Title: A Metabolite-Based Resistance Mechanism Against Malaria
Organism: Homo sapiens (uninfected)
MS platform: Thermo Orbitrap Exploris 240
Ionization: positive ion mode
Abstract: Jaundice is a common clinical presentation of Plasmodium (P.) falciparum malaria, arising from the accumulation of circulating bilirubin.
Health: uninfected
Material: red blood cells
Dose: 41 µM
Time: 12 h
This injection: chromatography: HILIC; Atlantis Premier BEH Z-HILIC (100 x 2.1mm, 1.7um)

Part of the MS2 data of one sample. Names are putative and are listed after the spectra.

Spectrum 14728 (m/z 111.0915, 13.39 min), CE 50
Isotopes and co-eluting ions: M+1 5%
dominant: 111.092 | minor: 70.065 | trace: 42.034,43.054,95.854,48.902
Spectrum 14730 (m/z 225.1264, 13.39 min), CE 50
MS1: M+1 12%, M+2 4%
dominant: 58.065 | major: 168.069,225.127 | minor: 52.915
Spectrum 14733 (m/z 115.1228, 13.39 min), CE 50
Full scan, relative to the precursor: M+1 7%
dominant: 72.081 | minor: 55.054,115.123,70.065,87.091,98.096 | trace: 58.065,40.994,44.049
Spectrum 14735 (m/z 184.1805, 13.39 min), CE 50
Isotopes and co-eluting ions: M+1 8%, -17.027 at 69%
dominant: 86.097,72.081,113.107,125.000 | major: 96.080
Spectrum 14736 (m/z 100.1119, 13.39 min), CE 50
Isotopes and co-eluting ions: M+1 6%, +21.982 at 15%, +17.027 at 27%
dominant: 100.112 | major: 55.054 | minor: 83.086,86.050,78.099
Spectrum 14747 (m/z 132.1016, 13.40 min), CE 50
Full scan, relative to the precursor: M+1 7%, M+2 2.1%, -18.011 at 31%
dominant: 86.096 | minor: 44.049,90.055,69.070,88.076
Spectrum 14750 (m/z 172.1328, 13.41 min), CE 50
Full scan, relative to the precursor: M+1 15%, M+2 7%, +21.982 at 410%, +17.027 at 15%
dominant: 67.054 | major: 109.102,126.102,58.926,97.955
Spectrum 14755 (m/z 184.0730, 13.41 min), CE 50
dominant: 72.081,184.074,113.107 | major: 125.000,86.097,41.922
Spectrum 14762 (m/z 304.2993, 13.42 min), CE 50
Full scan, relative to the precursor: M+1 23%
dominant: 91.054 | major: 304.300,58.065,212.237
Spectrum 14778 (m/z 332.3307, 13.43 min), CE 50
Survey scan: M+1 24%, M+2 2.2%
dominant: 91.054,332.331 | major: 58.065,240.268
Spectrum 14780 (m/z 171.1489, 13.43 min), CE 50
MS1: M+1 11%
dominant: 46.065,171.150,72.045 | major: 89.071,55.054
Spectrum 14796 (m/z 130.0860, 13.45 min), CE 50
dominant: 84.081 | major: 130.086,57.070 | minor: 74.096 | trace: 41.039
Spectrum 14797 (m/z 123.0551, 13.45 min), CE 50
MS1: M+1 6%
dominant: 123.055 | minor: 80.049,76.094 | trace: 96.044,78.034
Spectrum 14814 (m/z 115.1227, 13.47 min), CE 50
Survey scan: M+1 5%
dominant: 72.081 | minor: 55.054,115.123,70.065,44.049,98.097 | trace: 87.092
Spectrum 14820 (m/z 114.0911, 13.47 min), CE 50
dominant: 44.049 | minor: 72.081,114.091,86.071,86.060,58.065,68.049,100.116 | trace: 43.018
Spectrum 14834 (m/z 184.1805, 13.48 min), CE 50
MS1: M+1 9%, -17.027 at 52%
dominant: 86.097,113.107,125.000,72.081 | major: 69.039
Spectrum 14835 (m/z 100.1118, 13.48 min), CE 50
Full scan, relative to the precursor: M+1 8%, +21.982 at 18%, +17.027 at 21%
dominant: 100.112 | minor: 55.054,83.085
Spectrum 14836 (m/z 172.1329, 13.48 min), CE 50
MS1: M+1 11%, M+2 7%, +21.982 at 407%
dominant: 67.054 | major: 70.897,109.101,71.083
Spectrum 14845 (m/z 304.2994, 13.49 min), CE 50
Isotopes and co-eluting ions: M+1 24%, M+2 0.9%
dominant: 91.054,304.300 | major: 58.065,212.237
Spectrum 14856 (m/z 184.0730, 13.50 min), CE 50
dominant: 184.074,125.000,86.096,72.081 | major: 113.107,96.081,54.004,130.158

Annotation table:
14728 (111.0915): Composition C6H11N2+; not identified further.
Annotated peaks: 111.092 = C6H11N2+ precursor; 70.065 = C4H8N+ (C2H3N lost); 43.054 = C3H7+ (C3H4N2 lost); 42.034 = C2H4N+ (C4H7N lost)
14730 (225.1264): Composition C8H21N2O3S+; not identified further.
Annotated peaks: 225.127 = C8H21N2O3S+ precursor; 168.069 = C5H14NO3S+ (C3H7N lost); 58.065 = C3H8N+ (C5H13NO3S lost)
14733 (115.1228): C6H15N2+; most likely C6H14N2 as [M+H]+. No structure assigned.
Ranked candidates for C6H14N2 [M+H]+: 2,4,5-trimethylimidazolidine, CC1NC(C)C(C)N1 (0.05); 2-methyl-1,3-diazepane, CC1NCCCCN1 (0.04); N'-ethenylbutane-1,4-diamine, C=CNCCCCN (0.04); 2-(aziridin-1-yl)-2-methylpropan-1-amine, CC(C)(CN)N1CC1 (0.03); none of these (0.84)
Annotated peaks: 115.123 = C6H15N2+ precursor; 98.096 = C6H12N+ (NH3 lost); 87.091 = C4H11N2+ (C2H4 lost); 72.081 = C4H10N+ (C2H5N lost); 70.065 = C4H8N+ (C2H7N lost); 58.065 = C3H8N+ (C3H7N lost); 55.054 = C4H7+ (C2H8N2 lost); 44.049 = C2H6N+ (C4H9N lost)
14735 (184.1805): Composition C10H22N3+; not identified further.
Annotated peaks: 113.107 = C6H13N2+ (C4H9N lost); 96.080 = C6H10N+ (C4H12N2 lost); 86.097 = C5H12N+ (C5H10N2 lost); 72.081 = C4H10N+ (C6H12N2 lost)
14736 (100.1119): Composition C6H14N+; not identified further. Class: Organonitrogen compounds.
Annotated peaks: 100.112 = C6H14N+ precursor; 83.086 = C6H11+ (NH3 lost); 55.054 = C4H7+ (C2H7N lost)
14747 (132.1016): C6H14NO2+; most likely C6H13NO2 as [M+H]+. No structure assigned. Class: Carboxylic acids and derivatives.
Ranked candidates for C6H13NO2 [M+H]+: Leucine, CC(C)CC(N)C(=O)O (0.14); none of these (0.86)
Annotated peaks: 90.055 = C3H8NO2+ (C3H6 lost); 88.076 = C4H10NO+ (C2H4O lost); 86.096 = C5H12N+ (CH2O2 lost); 69.070 = C5H9+ (CH5NO2 lost); 44.049 = C2H6N+ (C4H8O2 lost)
14750 (172.1328): Composition C9H18NO2+; not identified further.
Annotated peaks: 109.102 = C8H13+ (CH5NO2 lost); 67.054 = C5H7+ (C4H11NO2 lost)
14755 (184.0730): Composition C5H15NO4P+; not identified further. Class: Organic phosphoric acids and derivatives.
Annotated peaks: 184.074 = C5H15NO4P+ precursor; 125.000 = C2H6O4P+ (C3H9N lost); 86.097 = C5H12N+ (H3PO4 lost); 72.081 = C4H10N+ (CH5O4P lost)
14762 (304.2993): Composition C21H38N+; not identified further. Class: Benzene and substituted derivatives.
Annotated peaks: 304.300 = C21H38N+ precursor; 212.237 = C14H30N+ (C7H8 lost); 91.054 = C7H7+; 58.065 = C3H8N+
14778 (332.3307): [M]+ of C23H42N: Benzyl-dimethyl-tetradecylammonium, CCCCCCCCCCCCCC[N+](C)(C)Cc1ccccc1, or an isomer much like it. Class: Benzene and substituted derivatives.
Ranked candidates for C23H42N [M]+: Benzyl-dimethyl-tetradecylammonium, CCCCCCCCCCCCCC[N+](C)(C)Cc1ccccc1 (0.97); none of these (0.03)
Annotated peaks: 332.331 = C23H42N+ precursor; 240.268 = C16H34N+ (C7H8 lost); 91.054 = C7H7+; 58.065 = C3H8N+
14780 (171.1489): C9H19N2O+; most likely C9H18N2O as [M+H]+. No structure assigned. Class: Organic carbonic acids and derivatives.
Ranked candidates for C9H18N2O [M+H]+: 3-Cyclohexyl-1,1-dimethylurea, CN(C)C(=O)NC1CCCCC1 (0.31); none of these (0.69)
Annotated peaks: 171.150 = C9H19N2O+ precursor; 89.071 = C3H9N2O+ (C6H10 lost); 72.045 = C3H6NO+ (C6H13N lost); 55.054 = C4H7+ (C5H12N2O lost); 46.065 = C2H8N+ (C7H11NO lost)
14796 (130.0860): C6H12NO2+; most likely C6H11NO2 as [M+H]+. No structure assigned.
Annotated peaks: 130.086 = C6H12NO2+ precursor; 84.081 = C5H10N+ (CH2O2 lost); 74.096 = C4H12N+ (C2O2 lost); 57.070 = C4H9+ (C2H3NO2 lost); 41.039 = C3H5+ (C3H7NO2 lost)
14797 (123.0551): C6H7N2O+; most likely C6H6N2O as [M+H]+. No structure assigned.
Ranked candidates for C6H6N2O [M+H]+: Nicotinamide, NC(=O)c1cccnc1 (0.49); Isonicotinamide, NC(=O)c1ccncc1 (0.13); none of these (0.38)
Annotated peaks: 123.055 = C6H7N2O+ precursor; 96.044 = C5H6NO+ (HCN lost); 80.049 = C5H6N+ (HNCO lost); 78.034 = C5H4N+ (CH3NO lost)
14814 (115.1227): C6H15N2+; most likely C6H14N2 as [M+H]+. No structure assigned.
Ranked candidates for C6H14N2 [M+H]+: 2,4,5-trimethylimidazolidine, CC1NC(C)C(C)N1 (0.05); 2-methyl-1,3-diazepane, CC1NCCCCN1 (0.04); N'-ethenylbutane-1,4-diamine, C=CNCCCCN (0.04); 2-(aziridin-1-yl)-2-methylpropan-1-amine, CC(C)(CN)N1CC1 (0.03); none of these (0.84)
Annotated peaks: 115.123 = C6H15N2+ precursor; 98.097 = C6H12N+ (NH3 lost); 87.092 = C4H11N2+ (C2H4 lost); 72.081 = C4H10N+ (C2H5N lost); 70.065 = C4H8N+ (C2H7N lost); 55.054 = C4H7+ (C2H8N2 lost); 44.049 = C2H6N+ (C4H9N lost)
14820 (114.0911): Composition C6H12NO+; not identified further.
Annotated peaks: 114.091 = C6H12NO+ precursor; 86.060 = C4H8NO+ (C2H4 lost); 72.081 = C4H10N+ (C2H2O lost); 68.049 = C4H6N+ (C2H6O lost); 58.065 = C3H8N+ (C3H4O lost); 44.049 = C2H6N+ (C4H6O lost); 43.018 = C2H3O+ (C4H9N lost)
14834 (184.1805): Composition C10H22N3+; not identified further.
Annotated peaks: 113.107 = C6H13N2+ (C4H9N lost); 86.097 = C5H12N+ (C5H10N2 lost); 72.081 = C4H10N+ (C6H12N2 lost)
14835 (100.1118): Composition C6H14N+; not identified further.
Annotated peaks: 100.112 = C6H14N+ precursor; 83.085 = C6H11+ (NH3 lost); 55.054 = C4H7+ (C2H7N lost)
14836 (172.1329): Composition C9H18NO2+; not identified further.
Annotated peaks: 109.101 = C8H13+ (CH5NO2 lost); 67.054 = C5H7+ (C4H11NO2 lost)
14845 (304.2994): [M]+ of C21H38N: Benzododecinium, CCCCCCCCCCCC[N+](C)(C)Cc1ccccc1, or an isomer much like it. Class: Benzene and substituted derivatives.
Ranked candidates for C21H38N [M]+: Benzododecinium, CCCCCCCCCCCC[N+](C)(C)Cc1ccccc1 (0.97); none of these (0.03)
Annotated peaks: 304.300 = C21H38N+ precursor; 212.237 = C14H30N+ (C7H8 lost); 91.054 = C7H7+; 58.065 = C3H8N+
14856 (184.0730): Composition C5H15NO4P+; not identified further.
Annotated peaks: 184.074 = C5H15NO4P+ precursor; 125.000 = C2H6O4P+ (C3H9N lost); 86.096 = C5H12N+ (H3PO4 lost); 72.081 = C4H10N+ (CH5O4P lost)
